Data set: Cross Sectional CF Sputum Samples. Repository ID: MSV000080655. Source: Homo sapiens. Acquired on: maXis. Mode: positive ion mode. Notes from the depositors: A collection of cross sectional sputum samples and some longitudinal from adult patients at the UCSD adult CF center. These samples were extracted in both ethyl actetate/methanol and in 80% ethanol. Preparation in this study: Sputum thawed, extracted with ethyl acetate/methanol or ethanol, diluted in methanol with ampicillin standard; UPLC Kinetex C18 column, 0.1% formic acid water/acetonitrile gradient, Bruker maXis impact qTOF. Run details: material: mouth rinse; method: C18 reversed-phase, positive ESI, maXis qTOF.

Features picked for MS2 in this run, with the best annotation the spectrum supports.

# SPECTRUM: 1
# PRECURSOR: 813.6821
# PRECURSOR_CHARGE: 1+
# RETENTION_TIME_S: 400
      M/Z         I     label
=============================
 184.0743       100
 185.0741        17
 195.1454        10
 207.9983        10
 253.1036         9
 274.2588         8
 283.2763         8 C17H35N2O+
 361.0341         9
 371.1590         8
 437.2726         8
 485.1436         9
 568.9396         8
 623.9949         9
 813.6788        13 C47H94N2O6P+ precursor
ID: Fragments are those of a sphingomyelin. Mass fits SM 42:2;O2, C47H93N2O6P, as [M+H]+. Sum composition; the individual chains are not resolved.

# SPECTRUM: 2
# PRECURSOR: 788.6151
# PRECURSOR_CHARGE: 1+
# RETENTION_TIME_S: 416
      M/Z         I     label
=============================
 133.0672        12
 184.0731       100 C5H15NO4P+
 305.0001        11
 363.0765        13
 379.7561        11
 391.1874        24 C18H32O7P+
 393.2109        13
 407.1827        67
 408.1908        22
 437.1923        18
 605.5464        47 C39H73O4+
 606.5497        51
 664.0710        11
 788.6149        20 C44H87NO8P+ precursor
ID: Level 3: PC 36:1 | C44H86NO8P | [M+H]+. Sum composition; the individual chains are not resolved.

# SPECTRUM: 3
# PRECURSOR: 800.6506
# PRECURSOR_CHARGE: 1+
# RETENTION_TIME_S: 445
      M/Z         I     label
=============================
 125.0023         8
 184.0745       100
 185.0817        14 C9H13O4+
 186.0698         8
 234.1156         7
 279.9404         7
 283.9928         8
 298.9585         8
 369.1052         7
 377.8836         8
 405.1706        28
 520.2508         8
 715.9301         7
 800.6493        14 C46H91NO7P+ precursor
ID: Level 3: PC O-38:2 | C46H90NO7P | [M+H]+. Sum composition; the individual chains are not resolved.

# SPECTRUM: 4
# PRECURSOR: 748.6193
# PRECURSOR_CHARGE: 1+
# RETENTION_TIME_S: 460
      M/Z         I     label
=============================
 111.1176        11  C8H15+
 120.9899        15
 125.0044        12
 133.0878        21
 156.9863        11
 177.1190        14
 184.0734       100 C5H15NO4P+
 221.1391        11
 368.2195        12
 429.1504        11
 467.1468        12
 614.9747        12
 633.4146        12
 746.5605        14
ID: ether phosphatidylcholine; PC O-34:0; C42H86NO7P; [M+H]+.

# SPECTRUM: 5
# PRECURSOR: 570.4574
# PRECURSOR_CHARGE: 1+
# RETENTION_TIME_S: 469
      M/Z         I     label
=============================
  89.0612        52
 131.0683         9
 133.0860       100 C6H13O3+
 134.0866        15
 140.0661         8
 177.1135        33 C11H15NO+•
 178.1178         8
 195.1217        12 C8H19O5+
 221.1371        15 C10H21O5+
 265.1733        10
 283.1747        15 C12H27O7+
 327.2008        20 C14H31O8+
 371.2280        37 C16H35O9+
 372.2314        15
ID: Ion formula C29H64NO9+; adduct and structure open. Class: Organooxygen compounds.

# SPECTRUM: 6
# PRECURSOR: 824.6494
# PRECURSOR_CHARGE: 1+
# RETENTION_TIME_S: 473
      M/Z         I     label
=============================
  94.8834        11
 135.0003        11
 183.8260        11
 184.0731       100 C5H15NO4P+
 185.0733        18
 343.2229        16 C15H36O6P+
 360.0372        17
 362.8679        11
 458.2950        12
 473.1249        14
 649.0799        11
 764.5607        11
 822.6228        21
 824.6537        15 C48H91NO7P+ precursor
ID: ether phosphatidylcholine; PC O-40:4; C48H90NO7P; [M+H]+. Only the total of carbons and double bonds is known.

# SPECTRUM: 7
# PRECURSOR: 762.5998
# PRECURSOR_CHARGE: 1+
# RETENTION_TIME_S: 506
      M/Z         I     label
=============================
 134.0158         8
 184.0742       100 C5H15NO4P+
 185.0752        10
 190.9717         8
 312.8718         6
 315.0081         6
 327.2853         7
 356.8795         7
 503.3993         7
 510.2509         8
 511.1764         7
 519.2531         7
 550.9887         7
 628.3300        10
ID: PC 34:0, C42H84NO8P, [M+H]+; phosphatidylcholine by its class-specific fragments.

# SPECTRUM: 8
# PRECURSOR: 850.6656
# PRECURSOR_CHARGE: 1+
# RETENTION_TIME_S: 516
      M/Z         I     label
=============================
 123.1202         7
 125.0000         8 C2H6O4P+
 169.0298         7
 184.0731       100 C5H15NO4P+
 185.0720        17
 194.0196         8
 216.9238         7
 356.0541         8
 553.2521        21
 735.5462         7
 789.5811         8
 796.6476         8
 848.6551         8
 850.6587        13
ID: [M+H]+ of PC O-42:5, C50H92NO7P (rule-based lipid annotation). Only the total of carbons and double bonds is known.

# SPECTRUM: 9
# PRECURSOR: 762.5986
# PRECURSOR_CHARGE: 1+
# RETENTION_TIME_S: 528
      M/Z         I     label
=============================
 135.0027         9
 141.1362         8
 184.0741       100 C5H15NO4P+
 185.0764        16
 190.9087         9
 232.0698         9
 334.8340        10
 357.0149         8
 369.0935         8
 504.3099         8
 553.2574        17
 577.5204        11 C37H69O4+
 692.3145        18
 760.6127        10
ID: Level 3: PC 34:0 | C42H84NO8P | [M+H]+.

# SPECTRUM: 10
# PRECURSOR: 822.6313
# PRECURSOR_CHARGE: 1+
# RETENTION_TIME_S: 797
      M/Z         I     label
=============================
  86.0960         6 C5H12N+
  91.9021         6
  96.9255         7
 135.8980         6
 147.1357         6
 158.9626        12
 162.0527         6
 184.0733       100 C5H15NO4P+
 226.9502         6
 322.8698         7
 480.7919         7
 591.7716         6
 763.5372         6
 780.6965         6
ID: Level 3: PC O-40:5 | C48H88NO7P | [M+H]+.
